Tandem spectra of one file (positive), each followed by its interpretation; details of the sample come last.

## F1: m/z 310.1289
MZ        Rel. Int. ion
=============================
310.1293  10000     precursor
293.1490  1585
293.1135  2303
292.1194  4261      C15H18NO5+ (loss of H2O)
292.0824  2484
274.1053  1250
264.1212  1944
250.1448  1105
250.1055  1145
246.1121  1752
233.1022  1457      C10H17O6+ (loss of C5H3N)
232.0957  1149
201.0759  1933      C9H13O5+
141.0550  1982      C7H9O3+
140.0344  1368      C6H6NO3+
127.0393  4129      C6H7O3+
124.1121  1039      C8H14N+
117.0549  1248      C5H9O3+
113.0599  1149      C6H9O2+
111.0444  1408      C6H7O2+
109.0289  1454      C6H5O2+
97.0289   3210      C5H5O2+
Ion formula C15H20NO6+; adduct and structure open. Confidence 1.00. Retention time: 171 s.

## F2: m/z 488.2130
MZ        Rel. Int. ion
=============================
453.1736  6460
439.1621  9038      C21H27O10+ (loss of CH7NO)
421.1471  7896
411.1675  4556      C20H27O9+ (loss of C2H7NO2)
403.1332  4797
393.1562  10000     C20H25O8+ (loss of C2H9NO3)
389.1187  6006
379.1399  5630      C19H23O8+
375.1429  7007
361.1281  7856
343.1176  6738
333.1332  6816
329.1390  4541      C19H21O5+
319.1177  5327
315.1231  6689
301.1072  6611
287.1281  4797
283.0968  4963
273.1125  4990
203.1073  4473      C13H15O2+
173.0961  4592      C12H13O+
109.0653  4690      C7H9O+
Ion C22H34NO11+, likely [M+NH4]+ of C22H30O11; structure open. Confidence 0.93. Retention time: 401 s.

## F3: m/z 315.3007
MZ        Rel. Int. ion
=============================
315.3006  1760      precursor
298.2734  1233
297.1850  792
297.1487  718
283.1338  491
269.1537  777
255.1389  1089
254.2480  10000     C16H32NO+ (loss of C2H7NO)
241.1226  544
227.1428  498
213.1272  533
209.1335  524
195.1175  564
173.0965  488
171.1172  507
159.1171  550       C12H15+
145.1011  670       C11H13+
131.0857  566       C10H11+
121.1017  535       C9H13+
107.0861  494       C8H11+
105.0704  507       C8H9+
81.0706   524       C6H9+
Ion C18H39N2O2+, likely [M+H]+ of C18H38N2O2; structure open. Confidence 0.97. Retention time: 567 s.

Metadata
Source given for the study: environmental samples
Mass spectrometer: Q Exactive
Preparation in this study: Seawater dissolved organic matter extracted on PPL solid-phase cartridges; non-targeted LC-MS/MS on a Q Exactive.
Extract: PPL solid-phase extraction
Material: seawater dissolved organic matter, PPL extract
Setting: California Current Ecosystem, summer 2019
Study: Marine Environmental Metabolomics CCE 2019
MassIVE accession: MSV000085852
